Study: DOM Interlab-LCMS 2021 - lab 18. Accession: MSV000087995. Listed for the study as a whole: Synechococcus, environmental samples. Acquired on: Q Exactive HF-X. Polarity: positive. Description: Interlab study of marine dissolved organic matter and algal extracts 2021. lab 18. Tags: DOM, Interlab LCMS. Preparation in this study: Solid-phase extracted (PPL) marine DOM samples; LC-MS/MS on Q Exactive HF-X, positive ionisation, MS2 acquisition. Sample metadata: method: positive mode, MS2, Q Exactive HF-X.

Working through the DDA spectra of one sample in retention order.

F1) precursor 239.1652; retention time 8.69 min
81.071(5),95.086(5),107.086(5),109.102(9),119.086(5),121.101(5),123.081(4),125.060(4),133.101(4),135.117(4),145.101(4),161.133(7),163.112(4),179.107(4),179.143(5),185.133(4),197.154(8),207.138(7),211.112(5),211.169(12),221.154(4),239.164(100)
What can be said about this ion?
Ion formula C14H23O3+; adduct and structure open. (p = 1.00).
Assigned peaks: m/z 81.071 C6H9+; m/z 95.086 C7H11+; m/z 107.086 C8H11+; m/z 109.102 C8H13+; m/z 119.086 C9H11+; m/z 121.101 C9H13+; m/z 123.081 C8H11O+; m/z 125.060 C7H9O2+; m/z 133.101 C10H13+; m/z 135.117 C10H15+; m/z 145.101 C11H13+ (loss of C3H10O3); m/z 161.133 C12H17+ (loss of C2H6O3); m/z 163.112 C11H15O+ (loss of C3H8O2); m/z 179.107 C11H15O2+ (loss of C3H8O); m/z 179.143 C12H19O+ (loss of C2H4O2); m/z 185.133 C14H17+ (loss of 3 H2O); m/z 197.154 C12H21O2+ (loss of C2H2O); m/z 207.138 C13H19O2+ (loss of CH4O); m/z 211.169 C13H23O2+ (loss of CO); m/z 221.154 C14H21O2+ (loss of H2O); m/z 239.164 C14H23O3+ precursor

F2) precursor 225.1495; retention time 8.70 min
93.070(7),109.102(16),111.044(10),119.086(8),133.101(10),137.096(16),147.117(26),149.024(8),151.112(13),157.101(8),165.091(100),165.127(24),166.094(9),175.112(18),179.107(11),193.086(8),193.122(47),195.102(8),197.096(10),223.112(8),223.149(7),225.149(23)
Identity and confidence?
Ion formula C13H21O3+; adduct and structure open. (p = 1.00).
Assigned peaks: m/z 93.070 C7H9+; m/z 109.102 C8H13+; m/z 111.044 C6H7O2+; m/z 119.086 C9H11+; m/z 133.101 C10H13+ (loss of C3H8O3); m/z 137.096 C9H13O+ (loss of C4H8O2); m/z 147.117 C11H15+ (loss of C2H6O3); m/z 151.112 C10H15O+ (loss of C3H6O2); m/z 157.101 C12H13+ (loss of CH8O3); m/z 165.091 C10H13O2+ (loss of C3H8O); m/z 165.127 C11H17O+ (loss of C2H4O2); m/z 175.112 C12H15O+ (loss of CH6O2); m/z 179.107 C11H15O2+ (loss of C2H6O); m/z 193.122 C12H17O2+ (loss of CH4O); m/z 195.102 C11H15O3+ (loss of C2H6); m/z 225.149 C13H21O3+ precursor

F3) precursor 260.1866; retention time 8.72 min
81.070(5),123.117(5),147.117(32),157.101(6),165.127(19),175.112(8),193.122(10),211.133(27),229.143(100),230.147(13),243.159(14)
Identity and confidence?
Ion formula C13H26NO4+; adduct and structure open. (p = 1.00).
Assigned peaks: m/z 81.070 C6H9+; m/z 123.117 C9H15+; m/z 147.117 C11H15+; m/z 157.101 C12H13+; m/z 165.127 C11H17O+ (loss of C2H9NO3); m/z 175.112 C12H15O+ (loss of CH11NO3); m/z 193.122 C12H17O2+ (loss of CH9NO2); m/z 211.133 C12H19O3+ (loss of CH7NO); m/z 229.143 C12H21O4+ (loss of CH5N); m/z 243.159 C13H23O4+ (loss of NH3)

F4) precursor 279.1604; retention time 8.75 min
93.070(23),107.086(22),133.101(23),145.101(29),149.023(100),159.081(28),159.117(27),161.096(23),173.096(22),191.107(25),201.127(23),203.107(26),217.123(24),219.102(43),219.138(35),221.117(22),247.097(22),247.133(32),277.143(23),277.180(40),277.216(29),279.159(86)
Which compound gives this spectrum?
C16H23O4+; most likely C16H22O4 as [M+H]+. No structure assigned. (p = 0.94).
Assigned peaks: m/z 93.070 C7H9+; m/z 107.086 C8H11+; m/z 133.101 C10H13+; m/z 145.101 C11H13+; m/z 149.023 C8H5O3+; m/z 159.081 C11H11O+; m/z 159.117 C12H15+; m/z 161.096 C11H13O+; m/z 173.096 C12H13O+; m/z 191.107 C12H15O2+ (loss of C4H8O2); m/z 201.127 C14H17O+ (loss of C2H6O3); m/z 203.107 C13H15O2+ (loss of C3H8O2); m/z 217.123 C14H17O2+ (loss of C2H6O2); m/z 219.102 C13H15O3+ (loss of C3H8O); m/z 219.138 C14H19O2+ (loss of C2H4O2); m/z 221.117 C13H17O3+ (loss of C3H6O); m/z 247.133 C15H19O3+ (loss of CH4O); m/z 279.159 C16H23O4+ precursor

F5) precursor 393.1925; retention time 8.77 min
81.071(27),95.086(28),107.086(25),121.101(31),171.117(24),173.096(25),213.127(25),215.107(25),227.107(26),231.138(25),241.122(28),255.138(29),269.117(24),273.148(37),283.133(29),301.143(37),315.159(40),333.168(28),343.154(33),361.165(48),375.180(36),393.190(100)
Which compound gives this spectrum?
C21H29O7+; most likely C21H28O7 as [M+H]+. No structure assigned. (p = 0.83).
Assigned peaks: m/z 81.071 C6H9+; m/z 95.086 C7H11+; m/z 107.086 C8H11+; m/z 121.101 C9H13+; m/z 171.117 C13H15+; m/z 173.096 C12H13O+; m/z 213.127 C15H17O+; m/z 215.107 C14H15O2+; m/z 227.107 C15H15O2+; m/z 231.138 C15H19O2+; m/z 241.122 C16H17O2+; m/z 255.138 C17H19O2+; m/z 273.148 C17H21O3+; m/z 283.133 C18H19O3+; m/z 301.143 C18H21O4+ (loss of C3H8O3); m/z 315.159 C19H23O4+ (loss of C2H6O3); m/z 343.154 C20H23O5+ (loss of CH6O2); m/z 361.165 C20H25O6+ (loss of CH4O); m/z 375.180 C21H27O6+ (loss of H2O); m/z 393.190 C21H29O7+ precursor

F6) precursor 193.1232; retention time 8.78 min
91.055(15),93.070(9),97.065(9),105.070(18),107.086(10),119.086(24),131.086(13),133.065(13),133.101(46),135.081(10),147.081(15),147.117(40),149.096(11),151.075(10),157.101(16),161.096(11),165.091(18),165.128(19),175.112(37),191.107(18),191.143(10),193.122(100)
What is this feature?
Ion formula C12H17O2+; adduct and structure open. (p = 1.00).
Assigned peaks: m/z 91.055 C7H7+; m/z 93.070 C7H9+; m/z 97.065 C6H9O+ (loss of C6H8O); m/z 105.070 C8H9+ (loss of C4H8O2); m/z 107.086 C8H11+ (loss of C4H6O2); m/z 119.086 C9H11+ (loss of C3H6O2); m/z 131.086 C10H11+ (loss of C2H6O2); m/z 133.065 C9H9O+ (loss of C3H8O); m/z 133.101 C10H13+ (loss of C2H4O2); m/z 135.081 C9H11O+ (loss of C3H6O); m/z 147.081 C10H11O+ (loss of C2H6O); m/z 147.117 C11H15+ (loss of CH2O2); m/z 149.096 C10H13O+ (loss of C2H4O); m/z 151.075 C9H11O2+ (loss of C3H6); m/z 157.101 C12H13+ (loss of 2 H2O); m/z 161.096 C11H13O+ (loss of CH4O); m/z 165.091 C10H13O2+ (loss of C2H4); m/z 165.128 C11H17O+ (loss of CO); m/z 175.112 C12H15O+ (loss of H2O); m/z 193.122 C12H17O2+ precursor

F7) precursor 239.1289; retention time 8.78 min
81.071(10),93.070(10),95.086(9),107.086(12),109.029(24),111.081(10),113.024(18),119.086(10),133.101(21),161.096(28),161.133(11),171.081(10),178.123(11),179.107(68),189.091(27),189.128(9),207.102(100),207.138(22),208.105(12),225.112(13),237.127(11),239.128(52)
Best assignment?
Ion formula C13H19O4+; adduct and structure open. (p = 1.00).
Assigned peaks: m/z 81.071 C6H9+; m/z 93.070 C7H9+; m/z 95.086 C7H11+; m/z 107.086 C8H11+; m/z 109.029 C6H5O2+; m/z 111.081 C7H11O+; m/z 113.024 C5H5O3+; m/z 119.086 C9H11+; m/z 133.101 C10H13+; m/z 161.096 C11H13O+ (loss of C2H6O3); m/z 161.133 C12H17+ (loss of CH2O4); m/z 171.081 C12H11O+ (loss of CH8O3); m/z 179.107 C11H15O2+ (loss of C2H4O2); m/z 189.091 C12H13O2+ (loss of CH6O2); m/z 207.102 C12H15O3+ (loss of CH4O); m/z 225.112 C12H17O4+ (loss of CH2); m/z 239.128 C13H19O4+ precursor

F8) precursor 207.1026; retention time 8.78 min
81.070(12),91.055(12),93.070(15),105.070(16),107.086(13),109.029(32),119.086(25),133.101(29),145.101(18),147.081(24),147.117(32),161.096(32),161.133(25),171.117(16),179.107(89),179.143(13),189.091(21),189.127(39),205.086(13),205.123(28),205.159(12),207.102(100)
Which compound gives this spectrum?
Ion formula C12H15O3+; adduct and structure open. (p = 1.00) Possibly an in-source product of F7.
Assigned peaks: m/z 81.070 C6H9+; m/z 91.055 C7H7+; m/z 93.070 C7H9+; m/z 105.070 C8H9+; m/z 107.086 C8H11+; m/z 109.029 C6H5O2+ (loss of C6H10O); m/z 119.086 C9H11+ (loss of C3H4O3); m/z 133.101 C10H13+ (loss of C2H2O3); m/z 145.101 C11H13+ (loss of CH2O3); m/z 147.081 C10H11O+ (loss of C2H4O2); m/z 161.096 C11H13O+ (loss of CH2O2); m/z 179.107 C11H15O2+ (loss of CO); m/z 189.091 C12H13O2+ (loss of H2O); m/z 207.102 C12H15O3+ precursor

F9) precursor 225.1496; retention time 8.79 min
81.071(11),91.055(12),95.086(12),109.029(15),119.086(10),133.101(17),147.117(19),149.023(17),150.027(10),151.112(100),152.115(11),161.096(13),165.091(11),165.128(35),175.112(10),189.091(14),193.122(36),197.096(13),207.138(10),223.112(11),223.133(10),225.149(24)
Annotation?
Ion formula C13H21O3+; adduct and structure open. (p = 1.00).
Assigned peaks: m/z 81.071 C6H9+; m/z 91.055 C7H7+; m/z 95.086 C7H11+; m/z 109.029 C6H5O2+; m/z 119.086 C9H11+; m/z 133.101 C10H13+ (loss of C3H8O3); m/z 147.117 C11H15+ (loss of C2H6O3); m/z 151.112 C10H15O+ (loss of C3H6O2); m/z 161.096 C11H13O+ (loss of C2H8O2); m/z 165.091 C10H13O2+ (loss of C3H8O); m/z 165.128 C11H17O+ (loss of C2H4O2); m/z 175.112 C12H15O+ (loss of CH6O2); m/z 193.122 C12H17O2+ (loss of CH4O); m/z 207.138 C13H19O2+ (loss of H2O); m/z 225.149 C13H21O3+ precursor

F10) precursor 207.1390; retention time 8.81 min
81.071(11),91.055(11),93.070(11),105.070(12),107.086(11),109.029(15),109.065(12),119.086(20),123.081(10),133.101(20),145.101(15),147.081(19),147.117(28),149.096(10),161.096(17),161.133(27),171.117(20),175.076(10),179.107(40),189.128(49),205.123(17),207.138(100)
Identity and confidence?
Ion formula C13H19O2+; adduct and structure open. (p = 1.00) May be an in-source fragment of F7.
Assigned peaks: m/z 81.071 C6H9+; m/z 91.055 C7H7+; m/z 93.070 C7H9+; m/z 105.070 C8H9+; m/z 107.086 C8H11+; m/z 109.029 C6H5O2+ (loss of C7H14); m/z 109.065 C7H9O+ (loss of C6H10O); m/z 119.086 C9H11+ (loss of C4H8O2); m/z 123.081 C8H11O+ (loss of C5H8O); m/z 133.101 C10H13+ (loss of C3H6O2); m/z 145.101 C11H13+ (loss of C2H6O2); m/z 147.081 C10H11O+ (loss of C3H8O); m/z 147.117 C11H15+ (loss of C2H4O2); m/z 149.096 C10H13O+ (loss of C3H6O); m/z 161.096 C11H13O+ (loss of C2H6O); m/z 161.133 C12H17+ (loss of CH2O2); m/z 171.117 C13H15+ (loss of 2 H2O); m/z 179.107 C11H15O2+ (loss of C2H4); m/z 189.128 C13H17O+ (loss of H2O); m/z 207.138 C13H19O2+ precursor

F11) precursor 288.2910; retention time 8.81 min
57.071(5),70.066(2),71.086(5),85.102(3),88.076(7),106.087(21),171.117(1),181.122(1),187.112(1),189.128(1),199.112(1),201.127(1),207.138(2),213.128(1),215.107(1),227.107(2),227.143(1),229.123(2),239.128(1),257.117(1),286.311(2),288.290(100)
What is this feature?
Ion formula C17H38NO2+; adduct and structure open. (p = 0.98).
Chance of each structure for C17H34O2 [M+NH4]+: Methyl hexadecanoate, CCCCCCCCCCCCCCCC(=O)OC: 0.24; FA 17:0, CCCCCCCCCCCCCCCCC(=O)O: 0.10; other: 0.66
Assigned peaks: m/z 57.071 C4H9+; m/z 70.066 C4H8N+; m/z 71.086 C5H11+; m/z 85.102 C6H13+; m/z 88.076 C4H10NO+; m/z 106.087 C4H12NO2+; m/z 288.290 C17H38NO2+ precursor

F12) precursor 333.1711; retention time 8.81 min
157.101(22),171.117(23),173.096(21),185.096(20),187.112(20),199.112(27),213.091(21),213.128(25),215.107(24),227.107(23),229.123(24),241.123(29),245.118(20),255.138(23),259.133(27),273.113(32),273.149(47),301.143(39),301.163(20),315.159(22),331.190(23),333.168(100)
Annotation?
Ion formula C19H25O5+; adduct and structure open. (p = 0.99).
Assigned peaks: m/z 157.101 C12H13+; m/z 171.117 C13H15+; m/z 173.096 C12H13O+; m/z 185.096 C13H13O+; m/z 187.112 C13H15O+; m/z 199.112 C14H15O+; m/z 213.091 C14H13O2+; m/z 213.128 C15H17O+; m/z 215.107 C14H15O2+; m/z 227.107 C15H15O2+; m/z 229.123 C15H17O2+; m/z 241.123 C16H17O2+ (loss of C3H8O3); m/z 245.118 C15H17O3+ (loss of C4H8O2); m/z 255.138 C17H19O2+ (loss of C2H6O3); m/z 259.133 C16H19O3+ (loss of C3H6O2); m/z 273.113 C16H17O4+ (loss of C3H8O); m/z 273.149 C17H21O3+ (loss of C2H4O2); m/z 301.143 C18H21O4+ (loss of CH4O); m/z 315.159 C19H23O4+ (loss of H2O); m/z 333.168 C19H25O5+ precursor
